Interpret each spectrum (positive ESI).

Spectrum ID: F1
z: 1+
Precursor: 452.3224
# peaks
- 117.091:100 = C6H13O2+
- 133.086:63 = C6H13O3+
- 115.075:51 = C6H11O2+
- 75.044:42 = C3H7O2+
- 249.170:30 = C12H25O5+
- 175.133:20 = C9H19O3+
- 227.164:19 = C13H23O3+
- 191.128:19 = C9H19O4+
- 173.117:15 = C9H17O3+
- 301.201:14
- 97.065:13 = C6H9O+
- 113.060:11 = C6H9O2+
- 99.080:10 = C6H11O+
- 435.293:8
- 81.070:7 = C6H9+
- 235.096:6 = C13H15O4+
- 101.096:5 = C6H13O+
- 243.159:5 = C13H23O4+
- 187.133:4 = C10H19O3+
- 153.127:4 = C10H17O+
- 131.070:4
- 95.049:4
- 359.242:4
- 417.284:4
- 135.117:3
- 91.039:3
- 87.044:3
- 107.086:3
- 135.101:3
- 85.065:3
- 303.123:3
- 171.138:3
- 229.179:3
- 121.101:3
- 123.116:2
- 417.230:2
Assignment: Ion C22H46NO8+, likely [M+NH4]+ of C22H42O8; structure open. Confidence 0.97. tR 8.8 min.

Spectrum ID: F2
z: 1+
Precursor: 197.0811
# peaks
- 179.070:100 = C10H11O3+ (loss of H2O)
- 197.081:98 = precursor
- 151.075:40 = C9H11O2+ (loss of CH2O2)
- 155.070:16 = C8H11O3+ (loss of C2H2O)
- 123.080:6 = C8H11O+ (loss of C2H2O3)
- 133.065:5 = C9H9O+ (loss of CH2O2 + H2O)
- 91.054:4 = C7H7+ (loss of C3H6O4)
- 119.049:3 = C8H7O+ (loss of C2H6O3)
- 137.060:3 = C8H9O2+ (loss of C2H4O2)
- 95.086:2
Assignment: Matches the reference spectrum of Xanthoxylin. Formula C10H12O4, ion [M+H]+, structure COc1cc(O)c(C(C)=O)c(OC)c1. (Organooxygen compounds). tR 8.9 min.

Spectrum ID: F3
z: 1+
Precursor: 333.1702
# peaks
- 255.138:100 = C17H19O2+ (loss of C2H6O3)
- 201.091:65 = C13H13O2+ (loss of C6H12O3)
- 105.070:53 = C8H9+
- 273.149:50 = C17H21O3+ (loss of C2H4O2)
- 169.101:49 = C13H13+ (loss of C6H12O5)
- 145.101:44 = C11H13+ (loss of C8H12O5)
- 209.133:44 = C16H17+ (loss of C3H8O5)
- 157.101:44 = C12H13+ (loss of C7H12O5)
- 245.154:42 = C16H21O2+ (loss of C3H4O3)
- 155.086:38 = C12H11+ (loss of C7H14O5)
- 131.086:38 = C10H11+
- 161.060:38 = C10H9O2+ (loss of C9H16O3)
- 143.086:38 = C11H11+ (loss of C8H14O5)
- 211.148:36 = C16H19+ (loss of C3H6O5)
- 119.086:33 = C9H11+
- 183.117:32 = C14H15+ (loss of C5H10O5)
- 91.054:27 = C7H7+
- 189.091:27 = C12H13O2+ (loss of C7H12O3)
- 199.075:27 = C13H11O2+ (loss of C6H14O3)
- 227.143:27 = C16H19O+ (loss of C3H6O4)
- 181.101:26 = C14H13+ (loss of C5H12O5)
- 133.101:25 = C10H13+
- 177.091:24 = C11H13O2+ (loss of C8H12O3)
- 93.070:23 = C7H9+
- 117.070:22 = C9H9+
- 237.128:22 = C17H17O+ (loss of C2H8O4)
- 167.086:19 = C13H11+ (loss of C6H14O5)
- 81.070:19 = C6H9+
- 107.086:19 = C8H11+
- 213.091:19 = C14H13O2+ (loss of C5H12O3)
- 95.086:18 = C7H11+
- 129.070:17 = C10H9+
- 171.080:17 = C12H11O+ (loss of C7H14O4)
- 175.075:17 = C11H11O2+ (loss of C8H14O3)
- 199.148:16 = C15H19+ (loss of C4H6O5)
- 159.117:15 = C12H15+ (loss of C7H10O5)
Assignment: Composition C19H25O5+; not identified further. Confidence 0.99. tR 8.9 min.

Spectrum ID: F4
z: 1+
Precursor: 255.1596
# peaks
- 199.097:100 = C10H15O4+ (loss of C4H8)
- 181.086:79 = C10H13O3+ (loss of C4H10O)
- 125.023:25 = C6H5O3+ (loss of C8H18O)
- 255.159:24 = precursor
- 153.091:13 = C9H13O2+ (loss of C5H10O2)
- 143.034:13 = C6H7O4+ (loss of C8H16)
- 237.148:12 = C14H21O3+ (loss of H2O)
- 195.138:9 = C12H19O2+ (loss of C2H4O2)
- 209.154:7 = C13H21O2+ (loss of CH2O2)
- 125.096:6 = C8H13O+ (loss of C6H10O3)
- 107.086:6 = C8H11+ (loss of C6H12O4)
- 139.075:6 = C8H11O2+ (loss of C6H12O2)
- 167.143:6 = C11H19O+ (loss of C3H4O3)
- 109.101:6 = C8H13+ (loss of C6H10O4)
- 121.101:5 = C9H13+ (loss of C5H10O4)
- 135.117:5 = C10H15+ (loss of C4H8O4)
- 95.086:5 = C7H11+ (loss of C7H12O4)
- 159.117:4 = C12H15+ (loss of C2H8O4)
- 237.184:4
- 111.080:4
- 237.092:4
- 81.070:4
- 93.070:4
- 123.081:4
- 177.128:4
- 137.096:3
- 223.133:3
- 149.133:3
- 133.101:3
- 83.086:3
- 135.080:3
- 119.085:3
- 140.079:3
- 163.075:2
- 205.123:2
- 214.120:2
Assignment: Composition C14H23O4+; not identified further. Confidence 0.99. tR 9.0 min.

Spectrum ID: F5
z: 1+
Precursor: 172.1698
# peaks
- 172.170:100 = precursor
- 88.076:23 = C4H10NO+ (loss of C6H12)
- 102.091:13 = C5H12NO+ (loss of C5H10)
- 116.107:3 = C6H14NO+ (loss of C4H8)
- 85.101:1 = C6H13+ (loss of C4H9NO)
- 100.076:1 = C5H10NO+ (loss of C5H12)
- 95.086:1
- 130.123:1
- 86.060:1
- 109.101:1
- 81.070:1
- 83.086:1
Assignment: Ion C10H22NO+, likely [M+H]+ of C10H21NO; structure open. Confidence 1.00. tR 9.0 min.
Possible structures for C10H21NO [M+H]+ (probability): Decanamide, CCCCCCCCCC(N)=O 0.20 | something else 0.80

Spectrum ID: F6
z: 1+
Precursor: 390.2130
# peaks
- 187.097:100 = C9H15O4+
- 373.186:100 = C18H29O8+ (loss of NH3)
- 111.044:53 = C6H7O2+
- 129.055:20 = C6H9O3+
- 169.086:19 = C9H13O3+
- 101.060:16 = C5H9O2+
- 227.128:13 = C12H19O4+ (loss of C6H13NO4)
- 245.139:9 = C12H21O5+ (loss of C6H11NO3)
- 83.049:8 = C5H7O+
- 147.065:4 = C6H11O4+
- 95.086:3
- 85.029:2
- 141.091:2
Assignment: Composition C18H32NO8+; not identified further. Confidence 1.00. tR 9.0 min.

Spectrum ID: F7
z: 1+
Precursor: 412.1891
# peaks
- 167.026:100 = C9H8ClO+
- 227.084:57 = C12H16ClO2+ (loss of C9H15NO3)
- 185.036:32 = C9H10ClO2+
- 131.049:16 = C9H7O+
Assignment: Ion C21H31ClNO5+, likely [M+NH4]+ of C21H27ClO5; structure open. Confidence 0.98. tR 9.1 min.
Possible structures for C21H27ClO5 [M+NH4]+ (probability): CC(C)(c1ccc(OCC(O)CO)cc1)c1ccc(OCC(O)CCl)cc1 0.21 | something else 0.79

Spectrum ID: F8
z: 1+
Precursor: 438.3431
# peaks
- 155.143:100 = C10H19O+
- 95.086:67 = C7H11+
- 117.091:63 = C6H13O2+
- 81.070:58 = C6H9+
- 267.181:56 = C12H27O6+ (loss of C10H21NO)
- 133.086:39 = C6H13O3+
- 137.133:31 = C10H17+
- 75.044:29 = C3H7O2+
- 115.075:29 = C6H11O2+
- 175.133:14 = C9H19O3+
- 249.170:12 = C12H25O5+ (loss of C10H23NO2)
- 173.117:12 = C9H17O3+
- 191.128:9 = C9H19O4+
- 97.065:9 = C6H9O+
- 113.060:8 = C6H9O2+
- 99.080:8 = C6H11O+
- 97.101:5 = C7H13+
- 125.096:5 = C8H13O+
- 83.086:4 = C6H11+
- 157.123:4
- 101.096:3
- 91.039:3
- 85.065:3
- 159.101:3
- 131.071:3
- 79.054:3
- 109.101:2
- 287.188:2
Assignment: Ion C22H48NO7+, likely [M+NH4]+ of C22H44O7; structure open. Confidence 0.97. tR 9.1 min.

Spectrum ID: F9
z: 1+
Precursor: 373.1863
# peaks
- 187.097:100 = C9H15O4+ (loss of C9H14O4)
- 111.044:70 = C6H7O2+
- 373.187:38 = precursor
- 129.055:28 = C6H9O3+
- 101.060:26 = C5H9O2+
- 169.086:17 = C9H13O3+
- 83.049:14 = C5H7O+
- 227.128:10 = C12H19O4+ (loss of C6H10O4)
- 147.065:6 = C6H11O4+
- 245.138:6 = C12H21O5+ (loss of C6H8O3)
- 95.086:5 = C7H11+
- 115.087:5
- 141.091:3
- 123.081:3
- 85.028:3
Assignment: Composition C18H29O8+; not identified further. Confidence 0.96. tR 9.1 min.

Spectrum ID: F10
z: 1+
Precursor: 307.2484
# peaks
- 115.112:100 = C7H15O+ (loss of C9H20O4)
- 173.154:89 = C10H21O2+ (loss of C6H14O3)
- 117.091:70 = C6H13O2+ (loss of C10H22O3)
- 289.180:40
- 95.086:27 = C7H11+
- 261.185:23
- 107.086:20 = C8H11+
- 159.117:19 = C12H15+ (loss of C4H20O5)
- 145.101:19 = C11H13+ (loss of C5H22O5)
- 81.070:18 = C6H9+
- 109.101:17 = C8H13+ (loss of C8H22O5)
- 234.194:17
- 119.086:17 = C9H11+ (loss of C7H24O5)
- 121.101:17 = C9H13+ (loss of C7H22O5)
- 247.170:16
- 271.170:16
- 93.070:15 = C7H9+
- 229.123:15
- 289.216:15
- 187.112:14
- 243.175:14
- 133.101:14 = C10H13+ (loss of C6H22O5)
- 191.107:13
- 201.128:13
- 247.133:12
- 149.096:12 = C10H13O+ (loss of C6H22O4)
- 161.133:12 = C12H17+ (loss of C4H18O5)
- 105.070:12 = C8H9+
- 173.132:11
- 261.148:11
- 201.164:11
- 135.080:11 = C9H11O+ (loss of C7H24O4)
- 161.096:11
- 215.107:11
- 271.206:10
- 85.065:10 = C5H9O+
Assignment: Ion C16H35O5+, likely [M+H]+ of C16H34O5; structure open. Class: Organooxygen compounds. Confidence 0.97. tR 9.1 min.
Possible structures for C16H34O5 [M+H]+ (probability): CCCCOCC(C)OCC(C)OCC(C)OCC(C)O 0.09 | 2-[2-[2-(2-butoxypropoxy)propoxy]propoxy]propan-1-ol, CCCCOC(C)COC(C)COC(C)COC(C)CO 0.03 | something else 0.88

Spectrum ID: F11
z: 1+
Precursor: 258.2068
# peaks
- 226.180:100 = C13H24NO2+ (loss of CH4O)
- 180.175:28 = C12H22N+ (loss of C2H6O3)
- 163.148:26 = C12H19+ (loss of C2H9NO3)
- 81.070:12 = C6H9+ (loss of C8H19NO3)
- 181.159:12 = C12H21O+ (loss of C2H7NO2)
- 95.086:11 = C7H11+ (loss of C7H17NO3)
- 107.086:10 = C8H11+ (loss of C6H17NO3)
- 173.132:10 = C13H17+ (loss of CH11NO3)
- 83.086:10 = C6H11+ (loss of C8H17NO3)
- 121.101:9 = C9H13+ (loss of C5H15NO3)
- 208.169:8 = C13H22NO+ (loss of CH6O2)
- 97.101:7 = C7H13+ (loss of C7H15NO3)
- 198.185:5 = C12H24NO+ (loss of C2H4O2)
- 93.070:5 = C7H9+ (loss of C7H19NO3)
- 97.065:4
- 111.080:4
- 131.085:3
- 135.117:3
- 109.101:3
- 124.112:2
- 191.143:2
- 125.096:2
- 79.054:2
- 227.164:2
Assignment: Ion C14H28NO3+, likely [M+H]+ of C14H27NO3; structure open. Class: Fatty Acyls. Confidence 0.99. tR 9.1 min.
Possible structures for C14H27NO3 [M+H]+ (probability): COC(=O)CCCCCCCCCCCC(N)=O (in silico) 0.09 | 14-amino-14-oxotetradecanoic acid, NC(=O)CCCCCCCCCCCCC(=O)O (in silico) 0.03 | something else 0.88

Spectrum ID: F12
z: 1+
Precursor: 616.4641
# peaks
- 117.091:100 = C6H13O2+
- 175.133:47 = C9H19O3+
- 115.075:19 = C6H11O2+
- 233.175:17 = C12H25O4+
- 99.080:6 = C6H11O+
- 101.096:5 = C6H13O+
- 291.217:5 = C15H31O5+
- 157.123:3
- 83.049:3
- 97.065:3
- 87.044:2
- 81.070:2
Assignment: PPG (10), CC(O)COC(C)COC(C)COC(C)COC(C)COC(C)COC(C)COC(C)COC(C)COC(C)CO or a close isomer (C30H62O11, [M+NH4]+). Class: Organooxygen compounds. Confidence 0.95. tR 9.1 min.
Possible structures for C30H62O11 [M+NH4]+ (probability): PPG (10), CC(O)COC(C)COC(C)COC(C)COC(C)COC(C)COC(C)COC(C)COC(C)COC(C)CO 0.48 | CC(O)COC(C)COC(C)COC(C)COC(C)COCC(C)OCC(C)OCC(C)OCC(C)OCC(C)O 0.10 | something else 0.42

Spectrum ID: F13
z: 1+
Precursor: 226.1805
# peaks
- 226.180:100 = precursor
- 180.175:75 = C12H22N+ (loss of CH2O2)
- 163.148:34 = C12H19+ (loss of CH5NO2)
- 81.070:26 = C6H9+ (loss of C7H15NO2)
- 95.086:24 = C7H11+ (loss of C6H13NO2)
- 83.086:24 = C6H11+ (loss of C7H13NO2)
- 107.086:20 = C8H11+ (loss of C5H13NO2)
- 121.101:16 = C9H13+ (loss of C4H11NO2)
- 97.101:16 = C7H13+ (loss of C6H11NO2)
- 181.159:12 = C12H21O+ (loss of CH3NO)
- 93.070:11 = C7H9+ (loss of C6H15NO2)
- 198.185:10
- 208.170:10 = C13H22NO+ (loss of H2O)
- 173.133:9 = C13H17+ (loss of 2 H2O + NH3)
- 124.112:9 = C8H14N+ (loss of C5H10O2)
- 97.065:8 = C6H9O+ (loss of C7H15NO)
- 111.080:7 = C7H11O+ (loss of C6H13NO)
- 138.128:6 = C9H16N+ (loss of C4H8O2)
- 79.054:6 = C6H7+ (loss of C7H17NO2)
- 100.076:6 = C5H10NO+ (loss of C8H14O)
- 114.091:6 = C6H12NO+ (loss of C7H12O)
- 91.054:6 = C7H7+ (loss of C6H17NO2)
- 109.101:5 = C8H13+ (loss of C5H11NO2)
- 110.097:5 = C7H12N+ (loss of C6H12O2)
- 135.117:5 = C10H15+ (loss of C3H9NO2)
- 131.086:5 = C10H11+ (loss of C3H13NO2)
- 125.096:4 = C8H13O+ (loss of C5H11NO)
- 190.159:4 = C13H20N+ (loss of 2 H2O)
- 123.117:3 = C9H15+ (loss of C4H9NO2)
- 85.065:3 = C5H9O+ (loss of C8H15NO)
- 86.060:3
- 84.081:3 = C5H10N+ (loss of C8H14O2)
- 128.107:3 = C7H14NO+ (loss of C6H10O)
- 96.081:2 = C6H10N+ (loss of C7H14O2)
- 191.143:2 = C13H19O+ (loss of H2O + NH3)
- 149.133:2 = C11H17+ (loss of C2H7NO2)
Assignment: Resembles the [M+H-H2O]+ spectrum of Brassylic acid (O=C(O)CCCCCCCCCCCC(=O)O, m/z 227.1642); the precursor differs by +HN -O. That gives C13H24NO2+. Reads as O replaced by NH (such as acid to amide). Treat the relationship as a lead only. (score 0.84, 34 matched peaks) Possibly an in-source product of F11. tR 9.1 min.

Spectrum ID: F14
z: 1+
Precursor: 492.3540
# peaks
- 117.091:100 = C6H13O2+
- 115.075:38 = C6H11O2+
- 175.133:36 = C9H19O3+
- 107.086:36 = C8H11+
- 151.112:30 = C10H15O+
- 133.101:24 = C10H13+
- 133.086:24 = C6H13O3+
- 307.212:22 = C15H31O6+ (loss of C10H19NO2)
- 75.044:17 = C3H7O2+
- 127.112:16 = C8H15O+
- 325.223:16 = C15H33O7+ (loss of C10H17NO)
- 405.285:12 = C21H41O7+ (loss of C4H9NO)
- 173.118:11 = C9H17O3+
- 93.070:11 = C7H9+
- 249.170:10 = C12H25O5+
- 97.065:9 = C6H9O+
- 191.128:9 = C9H19O4+
- 81.070:9 = C6H9+
- 233.175:8 = C12H25O4+
- 99.081:8 = C6H11O+
- 113.060:7 = C6H9O2+
- 101.096:6 = C6H13O+
- 87.044:6 = C4H7O2+
- 121.101:5 = C9H13+
- 123.080:5 = C8H11O+
- 109.101:4 = C8H13+
- 105.070:4
- 103.039:4
- 267.182:3
- 161.081:3
- 157.122:3
- 135.117:3
- 457.320:3
- 79.055:2
- 123.117:2
- 209.154:2
Assignment: Ion C25H50NO8+, likely [M+NH4]+ of C25H46O8; structure open. Confidence 0.93. tR 9.2 min.

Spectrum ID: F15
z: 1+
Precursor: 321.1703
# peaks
- 261.149:100 = C16H21O3+ (loss of C2H4O2)
- 247.133:52 = C15H19O3+ (loss of C3H6O2)
- 229.123:35 = C15H17O2+ (loss of C3H8O3)
- 145.101:28 = C11H13+ (loss of C7H12O5)
- 143.086:26 = C11H11+ (loss of C7H14O5)
- 157.101:25 = C12H13+ (loss of C6H12O5)
- 183.117:22 = C14H15+ (loss of C4H10O5)
- 219.138:22 = C14H19O2+ (loss of C4H6O3)
- 321.170:19 = precursor
- 85.065:16 = C5H9O+
- 105.070:16 = C8H9+
- 185.133:15 = C14H17+ (loss of C4H8O5)
- 173.133:15 = C13H17+ (loss of C5H8O5)
- 131.086:14 = C10H11+ (loss of C8H14O5)
- 201.127:14 = C14H17O+ (loss of C4H8O4)
- 119.086:12 = C9H11+
- 189.091:12 = C12H13O2+ (loss of C6H12O3)
- 159.117:9 = C12H15+ (loss of C6H10O5)
- 129.070:9 = C10H9+ (loss of C8H16O5)
- 211.111:8 = C15H15O+ (loss of C3H10O4)
- 133.101:8 = C10H13+ (loss of C8H12O5)
- 93.070:8 = C7H9+
- 187.075:8 = C12H11O2+ (loss of C6H14O3)
- 142.078:7
- 155.086:7 = C12H11+ (loss of C6H14O5)
- 170.109:7
- 168.093:7
- 117.070:7 = C9H9+
- 161.060:7 = C10H9O2+ (loss of C8H16O3)
- 163.076:7 = C10H11O2+ (loss of C8H14O3)
- 81.070:7 = C6H9+
- 95.086:7 = C7H11+
- 303.195:6
- 159.081:6 = C11H11O+ (loss of C7H14O4)
- 187.112:6 = C13H15O+ (loss of C5H10O4)
- 147.117:5 = C11H15+ (loss of C7H10O5)
Assignment: Ion C18H25O5+, likely [M+H]+ of C18H24O5; structure open. Confidence 0.71. tR 9.2 min.

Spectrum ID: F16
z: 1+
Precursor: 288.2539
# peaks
- 106.086:100 = C4H12NO2+ (loss of C12H22O)
- 88.076:90 = C4H10NO+
- 227.201:28 = C14H27O2+ (loss of C2H7NO)
- 85.101:8 = C6H13+
- 270.279:5
Assignment: Lauryl diethanolamide, CCCCCCCCCCCC(=O)N(CCO)CCO or a close isomer (C16H33NO3, [M+H]+). Class: Fatty Acyls. Confidence 0.99. tR 9.2 min.
Possible structures for C16H33NO3 [M+H]+ (probability): Lauryl diethanolamide, CCCCCCCCCCCC(=O)N(CCO)CCO 0.16 | something else 0.84

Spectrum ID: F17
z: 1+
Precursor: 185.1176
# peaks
- 97.101:100 = C7H13+ (loss of C3H4O3)
- 125.096:52 = C8H13O+ (loss of C2H4O2)
- 83.086:49 = C6H11+ (loss of C4H6O3)
- 107.086:37 = C8H11+ (loss of C2H6O3)
- 79.054:24 = C6H7+ (loss of C4H10O3)
- 81.070:17 = C6H9+ (loss of C4H8O3)
- 93.070:13 = C7H9+ (loss of C3H8O3)
- 135.080:9 = C9H11O+ (loss of CH6O2)
- 83.049:6 = C5H7O+ (loss of C5H10O2)
- 111.081:6 = C7H11O+ (loss of C3H6O2)
- 149.133:4
- 91.054:4
- 109.101:3
- 97.065:3
- 117.070:3
- 95.086:3
- 121.101:3
- 84.960:2
- 167.144:2
Assignment: Composition C10H17O3+; not identified further. Confidence 1.00. tR 9.3 min.

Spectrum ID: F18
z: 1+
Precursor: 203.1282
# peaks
- 125.096:100 = C8H13O+ (loss of C2H6O3)
- 97.101:85 = C7H13+ (loss of C3H6O4)
- 107.086:32 = C8H11+ (loss of C2H8O4)
- 203.127:23 = precursor
- 83.086:23 = C6H11+ (loss of C4H8O4)
- 135.080:20 = C9H11O+ (loss of CH8O3)
- 153.091:13 = C9H13O2+ (loss of CH6O2)
- 79.055:9 = C6H7+ (loss of C4H12O4)
- 93.070:8 = C7H9+ (loss of C3H10O4)
- 81.070:7 = C6H9+ (loss of C4H10O4)
- 157.101:7
- 175.112:6
- 157.122:6 = C9H17O2+ (loss of CH2O2)
- 185.096:4
- 171.102:4
- 111.081:3
- 159.117:3
- 133.101:3
- 189.112:3
- 105.070:3
- 119.086:3
- 91.054:3
- 117.070:3
- 143.106:2
- 147.117:2
- 109.101:2
- 83.049:2
Assignment: Composition C10H19O4+; not identified further. May be an in-source fragment. Confidence 1.00. tR 9.3 min.

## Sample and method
Source given for the study: environmental samples
Mass spectrometer: Q Exactive
Preparation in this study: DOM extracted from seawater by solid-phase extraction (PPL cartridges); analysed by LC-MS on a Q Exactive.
Run details: material: coral reef seawater dissolved organic matter; method: Q Exactive LC-MS; setting: coral reef; extract: solid-phase extraction (PPL)
Title: DOM - Curacao Coral Reef
MassIVE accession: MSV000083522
